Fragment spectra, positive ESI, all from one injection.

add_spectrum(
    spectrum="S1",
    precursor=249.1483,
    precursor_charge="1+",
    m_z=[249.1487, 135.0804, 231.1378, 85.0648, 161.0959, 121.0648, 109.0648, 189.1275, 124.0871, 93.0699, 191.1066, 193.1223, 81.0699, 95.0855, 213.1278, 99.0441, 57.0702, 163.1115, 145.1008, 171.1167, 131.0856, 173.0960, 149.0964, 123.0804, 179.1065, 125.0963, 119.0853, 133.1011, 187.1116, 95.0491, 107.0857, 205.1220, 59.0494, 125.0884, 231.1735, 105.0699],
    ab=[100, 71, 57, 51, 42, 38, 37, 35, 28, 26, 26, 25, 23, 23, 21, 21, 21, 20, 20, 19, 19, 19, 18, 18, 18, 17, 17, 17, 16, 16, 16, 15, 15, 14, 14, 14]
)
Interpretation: Composition C15H21O3+; not identified further. It comes off at 383 s.
Peak assignments: 57.0702 = C4H9+; 59.0494 = C3H7O+; 81.0699 = C6H9+; 85.0648 = C5H9O+; 93.0699 = C7H9+; 95.0491 = C6H7O+; 95.0855 = C7H11+; 99.0441 = C5H7O2+; 105.0699 = C8H9+; 107.0857 = C8H11+; 109.0648 = C7H9O+; 119.0853 = C9H11+; 121.0648 = C8H9O+; 123.0804 = C8H11O+; 125.0963 = C8H13O+; 131.0856 = C10H11+; 133.1011 = C10H13+; 135.0804 = C9H11O+; 145.1008 = C11H13+; 149.0964 = C10H13O+; 161.0959 = C11H13O+ (loss of C4H8O2); 163.1115 = C11H15O+ (loss of C4H6O2); 171.1167 = C13H15+ (loss of C2H6O3); 173.0960 = C12H13O+ (loss of C3H8O2); 179.1065 = C11H15O2+ (loss of C4H6O); 187.1116 = C13H15O+ (loss of C2H6O2); 189.1275 = C13H17O+ (loss of C2H4O2); 191.1066 = C12H15O2+ (loss of C3H6O); 193.1223 = C12H17O2+ (loss of C3H4O); 205.1220 = C13H17O2+ (loss of C2H4O); 213.1278 = C15H17O+ (loss of 2 H2O); 231.1378 = C15H19O2+ (loss of H2O); 249.1487 = C15H21O3+ (precursor)

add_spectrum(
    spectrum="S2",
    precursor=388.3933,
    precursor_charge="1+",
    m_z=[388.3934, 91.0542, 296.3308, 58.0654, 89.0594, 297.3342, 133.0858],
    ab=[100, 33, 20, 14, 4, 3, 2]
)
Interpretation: N-Benzyldimethylstearyl ammonium, CCCCCCCCCCCCCCCCCC[N+](C)(C)Cc1ccccc1 or a close isomer (C27H50N, [M]+). Class: Benzene and substituted derivatives. It comes off at 514 s.
Peak assignments: 58.0654 = C3H8N+; 91.0542 = C7H7+; 296.3308 = C20H42N+ (loss of C7H8); 388.3934 = C27H50N+ (precursor)
Ranked candidates for C27H50N [M]+: N-Benzyldimethylstearyl ammonium, CCCCCCCCCCCCCCCCCC[N+](C)(C)Cc1ccccc1: 0.95; something else: 0.05

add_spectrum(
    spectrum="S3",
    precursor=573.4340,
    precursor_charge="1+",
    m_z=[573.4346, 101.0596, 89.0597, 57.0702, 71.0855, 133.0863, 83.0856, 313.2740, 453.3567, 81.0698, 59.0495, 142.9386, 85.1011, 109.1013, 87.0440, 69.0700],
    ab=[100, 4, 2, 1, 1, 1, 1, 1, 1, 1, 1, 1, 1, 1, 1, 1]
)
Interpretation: Likely formula C30H62O8 ([M+Na]+, ion C30H62NaO8+). Class: Organooxygen compounds. This ion alone may not settle the call. It comes off at 510 s.
Peak assignments: 57.0702 = C4H9+; 59.0495 = C3H7O+; 69.0700 = C5H9+; 71.0855 = C5H11+; 81.0698 = C6H9+; 83.0856 = C6H11+; 85.1011 = C6H13+; 87.0440 = C4H7O2+; 101.0596 = C5H9O2+; 109.1013 = C8H13+; 313.2740 = C19H37O3+; 453.3567 = C27H49O5+; 573.4346 = C30H62NaO8+ (precursor)

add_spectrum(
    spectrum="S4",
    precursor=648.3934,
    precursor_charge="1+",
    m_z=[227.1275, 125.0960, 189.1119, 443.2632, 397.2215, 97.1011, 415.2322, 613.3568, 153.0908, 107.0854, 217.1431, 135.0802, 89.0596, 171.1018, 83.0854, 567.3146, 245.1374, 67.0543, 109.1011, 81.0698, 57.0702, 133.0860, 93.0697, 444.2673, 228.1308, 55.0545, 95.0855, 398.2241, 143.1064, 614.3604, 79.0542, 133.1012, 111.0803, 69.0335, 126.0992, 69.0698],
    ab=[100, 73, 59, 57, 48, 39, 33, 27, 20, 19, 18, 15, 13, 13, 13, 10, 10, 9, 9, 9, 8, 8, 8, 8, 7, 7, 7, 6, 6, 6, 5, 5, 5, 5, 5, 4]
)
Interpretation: Likely formula C32H54O12 ([M+NH4]+, ion C32H58NO12+). It comes off at 398 s.
Peak assignments: 55.0545 = C4H7+; 57.0702 = C4H9+; 67.0543 = C5H7+; 69.0335 = C4H5O+; 69.0698 = C5H9+; 79.0542 = C6H7+; 81.0698 = C6H9+; 83.0854 = C6H11+; 89.0596 = C4H9O2+; 93.0697 = C7H9+; 95.0855 = C7H11+; 97.1011 = C7H13+; 107.0854 = C8H11+; 109.1011 = C8H13+; 111.0803 = C7H11O+; 125.0960 = C8H13O+; 133.0860 = C6H13O3+; 133.1012 = C10H13+; 135.0802 = C9H11O+; 143.1064 = C8H15O2+; 153.0908 = C9H13O2+; 171.1018 = C9H15O3+; 189.1119 = C9H17O4+; 217.1431 = C11H21O4+; 227.1275 = C12H19O4+; 245.1374 = C12H21O5+; 397.2215 = C21H33O7+; 415.2322 = C21H35O8+; 443.2632 = C23H39O8+; 567.3146 = C30H47O10+ (loss of C2H11NO2); 613.3568 = C32H53O11+ (loss of H2O + NH3)

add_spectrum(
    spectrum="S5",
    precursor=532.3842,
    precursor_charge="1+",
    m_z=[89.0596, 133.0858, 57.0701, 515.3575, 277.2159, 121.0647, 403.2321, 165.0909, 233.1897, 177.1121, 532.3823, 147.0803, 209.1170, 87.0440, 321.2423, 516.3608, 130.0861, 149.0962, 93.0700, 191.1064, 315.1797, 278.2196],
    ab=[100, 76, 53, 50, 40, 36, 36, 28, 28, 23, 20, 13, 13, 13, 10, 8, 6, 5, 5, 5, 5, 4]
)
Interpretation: Composition C28H54NO8+; not identified further. Class: Benzene and substituted derivatives. It comes off at 400 s.
Peak assignments: 57.0701 = C4H9+; 87.0440 = C4H7O2+; 93.0700 = C7H9+; 121.0647 = C8H9O+; 147.0803 = C10H11O+; 149.0962 = C10H13O+; 165.0909 = C10H13O2+; 191.1064 = C12H15O2+; 209.1170 = C12H17O3+; 233.1897 = C16H25O+; 277.2159 = C18H29O2+; 315.1797 = C16H27O6+; 403.2321 = C20H35O8+; 515.3575 = C28H51O8+ (loss of NH3); 532.3823 = C28H54NO8+ (precursor)

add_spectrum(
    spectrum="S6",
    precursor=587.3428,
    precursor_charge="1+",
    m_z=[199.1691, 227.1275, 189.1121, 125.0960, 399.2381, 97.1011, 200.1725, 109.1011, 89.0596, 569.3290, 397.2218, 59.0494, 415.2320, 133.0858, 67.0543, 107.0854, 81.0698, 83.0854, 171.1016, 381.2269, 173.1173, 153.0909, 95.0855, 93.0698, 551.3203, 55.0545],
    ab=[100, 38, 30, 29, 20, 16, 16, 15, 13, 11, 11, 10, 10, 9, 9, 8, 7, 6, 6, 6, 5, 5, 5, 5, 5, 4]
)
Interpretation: Composition C30H51O11+; not identified further. This ion alone may not settle the call. It comes off at 372 s.
Peak assignments: 55.0545 = C4H7+; 59.0494 = C3H7O+; 67.0543 = C5H7+; 81.0698 = C6H9+; 83.0854 = C6H11+; 89.0596 = C4H9O2+; 93.0698 = C7H9+; 95.0855 = C7H11+; 97.1011 = C7H13+; 107.0854 = C8H11+; 109.1011 = C8H13+; 125.0960 = C8H13O+; 133.0858 = C6H13O3+; 153.0909 = C9H13O2+; 171.1016 = C9H15O3+; 173.1173 = C9H17O3+; 189.1121 = C9H17O4+; 199.1691 = C12H23O2+; 227.1275 = C12H19O4+; 381.2269 = C21H33O6+; 397.2218 = C21H33O7+; 399.2381 = C21H35O7+; 415.2320 = C21H35O8+; 551.3203 = C30H47O9+ (loss of 2 H2O)

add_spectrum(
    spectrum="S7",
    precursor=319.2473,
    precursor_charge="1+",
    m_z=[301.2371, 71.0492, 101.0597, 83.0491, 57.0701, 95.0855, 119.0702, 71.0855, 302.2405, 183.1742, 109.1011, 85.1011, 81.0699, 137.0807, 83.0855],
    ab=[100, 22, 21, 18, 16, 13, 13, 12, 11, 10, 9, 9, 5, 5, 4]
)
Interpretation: Likely formula C17H34O5 ([M+H]+, ion C17H35O5+). Class: Fatty Acyls. It comes off at 372 s.
Peak assignments: 57.0701 = C4H9+; 71.0492 = C4H7O+; 71.0855 = C5H11+; 81.0699 = C6H9+; 83.0491 = C5H7O+; 83.0855 = C6H11+; 85.1011 = C6H13+; 95.0855 = C7H11+; 101.0597 = C5H9O2+; 109.1011 = C8H13+; 119.0702 = C5H11O3+; 137.0807 = C5H13O4+; 183.1742 = C12H23O+; 301.2371 = C17H33O4+ (loss of H2O)
Ranked candidates for C17H34O5 [M+H]+: [3-hydroxy-2,2-bis(hydroxymethyl)propyl] dodecanoate, CCCCCCCCCCCC(=O)OCC(CO)(CO)CO: 0.33; something else: 0.67

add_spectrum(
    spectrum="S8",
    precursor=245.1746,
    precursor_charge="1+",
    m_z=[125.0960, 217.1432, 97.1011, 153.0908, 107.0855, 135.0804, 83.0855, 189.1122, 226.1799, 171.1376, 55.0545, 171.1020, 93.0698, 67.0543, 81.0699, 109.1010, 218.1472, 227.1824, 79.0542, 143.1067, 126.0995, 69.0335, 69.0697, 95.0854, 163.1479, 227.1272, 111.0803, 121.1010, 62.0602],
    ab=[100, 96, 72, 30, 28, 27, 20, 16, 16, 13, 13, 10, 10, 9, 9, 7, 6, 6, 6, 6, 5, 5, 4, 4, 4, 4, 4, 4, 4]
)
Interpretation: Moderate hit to Diethyl azelate, C(CCCCCCC(=O)OCC)C(=O)OCC; C13H24O4 as [M+H]+. The formula is firmer than the structure. Class: Fatty Acyls. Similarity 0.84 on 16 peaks. It comes off at 374 s.
Peak assignments: 81.0699 = C6H9+; 83.0855 = C6H11+; 93.0698 = C7H9+; 95.0854 = C7H11+; 97.1011 = C7H13+; 107.0855 = C8H11+; 109.1010 = C8H13+; 111.0803 = C7H11O+; 125.0960 = C8H13O+; 143.1067 = C8H15O2+; 171.1020 = C9H15O3+ (loss of C4H10O); 171.1376 = C10H19O2+ (loss of C3H6O2); 217.1432 = C11H21O4+ (loss of C2H4)

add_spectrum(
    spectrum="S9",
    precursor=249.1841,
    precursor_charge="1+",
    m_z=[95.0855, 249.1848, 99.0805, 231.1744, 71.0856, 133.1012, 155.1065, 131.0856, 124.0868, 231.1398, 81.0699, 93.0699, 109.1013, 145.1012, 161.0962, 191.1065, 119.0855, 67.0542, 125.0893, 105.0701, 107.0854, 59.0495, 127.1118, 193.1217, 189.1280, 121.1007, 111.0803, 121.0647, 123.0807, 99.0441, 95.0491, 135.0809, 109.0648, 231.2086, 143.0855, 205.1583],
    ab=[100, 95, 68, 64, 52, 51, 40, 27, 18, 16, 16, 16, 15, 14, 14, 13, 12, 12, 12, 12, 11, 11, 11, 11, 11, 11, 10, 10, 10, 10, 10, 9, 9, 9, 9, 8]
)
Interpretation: Likely formula C16H24O2 ([M+H]+, ion C16H25O2+). It comes off at 406 s.
Peak assignments: 59.0495 = C3H7O+; 67.0542 = C5H7+; 71.0856 = C5H11+; 81.0699 = C6H9+; 93.0699 = C7H9+; 95.0491 = C6H7O+; 95.0855 = C7H11+; 99.0441 = C5H7O2+; 99.0805 = C6H11O+; 105.0701 = C8H9+; 107.0854 = C8H11+; 109.0648 = C7H9O+; 109.1013 = C8H13+; 111.0803 = C7H11O+; 119.0855 = C9H11+; 121.0647 = C8H9O+; 121.1007 = C9H13+; 123.0807 = C8H11O+; 127.1118 = C8H15O+; 131.0856 = C10H11+; 133.1012 = C10H13+; 135.0809 = C9H11O+; 145.1012 = C11H13+; 155.1065 = C9H15O2+ (loss of C7H10); 161.0962 = C11H13O+ (loss of C5H12O); 189.1280 = C13H17O+ (loss of C3H8O); 191.1065 = C12H15O2+ (loss of C4H10); 193.1217 = C12H17O2+ (loss of C4H8); 205.1583 = C14H21O+ (loss of C2H4O); 231.1744 = C16H23O+ (loss of H2O); 249.1848 = C16H25O2+ (precursor)

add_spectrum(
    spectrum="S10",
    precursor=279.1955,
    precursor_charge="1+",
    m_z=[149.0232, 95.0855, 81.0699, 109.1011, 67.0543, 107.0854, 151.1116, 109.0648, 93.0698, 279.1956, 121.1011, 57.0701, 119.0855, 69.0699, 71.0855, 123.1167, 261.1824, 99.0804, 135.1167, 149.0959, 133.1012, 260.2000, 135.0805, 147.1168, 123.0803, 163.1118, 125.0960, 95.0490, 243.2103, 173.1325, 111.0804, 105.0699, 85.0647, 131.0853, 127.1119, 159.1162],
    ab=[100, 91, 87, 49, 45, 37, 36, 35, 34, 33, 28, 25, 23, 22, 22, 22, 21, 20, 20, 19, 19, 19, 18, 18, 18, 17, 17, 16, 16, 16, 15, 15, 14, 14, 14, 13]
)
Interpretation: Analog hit: FA 17:2;O | [M+H-H2O]+ | delta +13.9793 | +O -H2. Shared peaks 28, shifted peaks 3. Ion formula C17H27O3+. The formula is firmer than the structure. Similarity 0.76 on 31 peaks. It comes off at 384 s.
Peak assignments: 57.0701 = C4H9+; 67.0543 = C5H7+; 69.0699 = C5H9+; 71.0855 = C5H11+; 81.0699 = C6H9+; 85.0647 = C5H9O+; 93.0698 = C7H9+; 95.0490 = C6H7O+; 95.0855 = C7H11+; 99.0804 = C6H11O+; 105.0699 = C8H9+; 107.0854 = C8H11+; 109.0648 = C7H9O+; 109.1011 = C8H13+; 111.0804 = C7H11O+; 119.0855 = C9H11+; 121.1011 = C9H13+; 123.0803 = C8H11O+; 123.1167 = C9H15+; 131.0853 = C10H11+; 133.1012 = C10H13+; 135.0805 = C9H11O+; 135.1167 = C10H15+; 147.1168 = C11H15+; 149.0959 = C10H13O+; 151.1116 = C10H15O+; 159.1162 = C12H15+; 163.1118 = C11H15O+; 173.1325 = C13H17+; 279.1956 = C17H27O3+ (precursor)

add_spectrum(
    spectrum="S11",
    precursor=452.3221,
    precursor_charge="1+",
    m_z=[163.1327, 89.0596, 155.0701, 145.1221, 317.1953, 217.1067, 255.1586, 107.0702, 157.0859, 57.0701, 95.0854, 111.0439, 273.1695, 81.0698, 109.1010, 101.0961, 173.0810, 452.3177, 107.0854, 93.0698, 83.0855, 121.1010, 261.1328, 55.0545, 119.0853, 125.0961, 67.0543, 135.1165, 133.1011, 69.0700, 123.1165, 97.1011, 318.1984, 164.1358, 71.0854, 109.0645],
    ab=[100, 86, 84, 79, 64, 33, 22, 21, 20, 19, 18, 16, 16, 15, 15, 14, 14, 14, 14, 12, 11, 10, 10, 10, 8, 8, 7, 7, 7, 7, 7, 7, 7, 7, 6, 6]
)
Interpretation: Bis[2-(2-butoxyethoxy)ethyl] hexandioate, CCCCOCCOCCOC(=O)CCCCC(=O)OCCOCCOCCCC or a close isomer (C22H42O8, [M+NH4]+). It comes off at 396 s.
Peak assignments: 55.0545 = C4H7+; 57.0701 = C4H9+; 67.0543 = C5H7+; 69.0700 = C5H9+; 71.0854 = C5H11+; 81.0698 = C6H9+; 83.0855 = C6H11+; 89.0596 = C4H9O2+; 93.0698 = C7H9+; 95.0854 = C7H11+; 97.1011 = C7H13+; 101.0961 = C6H13O+; 107.0702 = C4H11O3+; 107.0854 = C8H11+; 109.0645 = C7H9O+; 109.1010 = C8H13+; 111.0439 = C6H7O2+; 119.0853 = C9H11+; 121.1010 = C9H13+; 123.1165 = C9H15+; 125.0961 = C8H13O+; 133.1011 = C10H13+; 135.1165 = C10H15+; 145.1221 = C8H17O2+; 155.0701 = C8H11O3+; 157.0859 = C8H13O3+; 163.1327 = C8H19O3+; 173.0810 = C8H13O4+; 217.1067 = C10H17O5+; 452.3177 = C22H46NO8+ (precursor)
Ranked candidates for C22H42O8 [M+NH4]+: Bis[2-(2-butoxyethoxy)ethyl] hexandioate, CCCCOCCOCCOC(=O)CCCCC(=O)OCCOCCOCCCC: 0.46; bis[2-(2-butoxyethoxy)ethyl] 2-propylpropanedioate, CCCCOCCOCCOC(=O)C(CCC)C(=O)OCCOCCOCCCC: 0.03; something else: 0.51

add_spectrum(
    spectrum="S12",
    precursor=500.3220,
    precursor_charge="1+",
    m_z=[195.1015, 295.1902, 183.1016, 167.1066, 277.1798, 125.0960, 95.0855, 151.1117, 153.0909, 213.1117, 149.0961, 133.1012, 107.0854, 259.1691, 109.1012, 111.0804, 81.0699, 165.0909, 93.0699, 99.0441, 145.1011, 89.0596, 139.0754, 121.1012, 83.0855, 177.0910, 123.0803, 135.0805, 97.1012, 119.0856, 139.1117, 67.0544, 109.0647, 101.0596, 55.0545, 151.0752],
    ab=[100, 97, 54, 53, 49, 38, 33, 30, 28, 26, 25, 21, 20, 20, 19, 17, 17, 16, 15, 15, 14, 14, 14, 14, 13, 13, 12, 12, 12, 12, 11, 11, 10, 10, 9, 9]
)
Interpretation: Likely formula C26H42O8 ([M+NH4]+, ion C26H46NO8+). It comes off at 342 s.
Peak assignments: 55.0545 = C4H7+; 67.0544 = C5H7+; 81.0699 = C6H9+; 83.0855 = C6H11+; 89.0596 = C4H9O2+; 93.0699 = C7H9+; 95.0855 = C7H11+; 97.1012 = C7H13+; 99.0441 = C5H7O2+; 101.0596 = C5H9O2+; 107.0854 = C8H11+; 109.0647 = C7H9O+; 109.1012 = C8H13+; 111.0804 = C7H11O+; 119.0856 = C9H11+; 121.1012 = C9H13+; 123.0803 = C8H11O+; 125.0960 = C8H13O+; 133.1012 = C10H13+; 135.0805 = C9H11O+; 139.0754 = C8H11O2+; 139.1117 = C9H15O+; 145.1011 = C11H13+; 149.0961 = C10H13O+; 151.0752 = C9H11O2+; 151.1117 = C10H15O+; 153.0909 = C9H13O2+; 165.0909 = C10H13O2+; 167.1066 = C10H15O2+; 177.0910 = C11H13O2+; 183.1016 = C10H15O3+; 195.1015 = C11H15O3+; 213.1117 = C11H17O4+; 259.1691 = C17H23O2+; 277.1798 = C17H25O3+; 295.1902 = C17H27O4+

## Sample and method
Source given for the study: built environment
Acquired on: Q Exactive
Preparation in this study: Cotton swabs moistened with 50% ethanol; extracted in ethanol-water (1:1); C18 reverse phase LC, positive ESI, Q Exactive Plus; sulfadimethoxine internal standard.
Surface location: conference_room_table
Material: wood surface swab
Extract: 50% ethanol
Setting: research building
Method: C18 positive ESI Q Exactive Plus
Data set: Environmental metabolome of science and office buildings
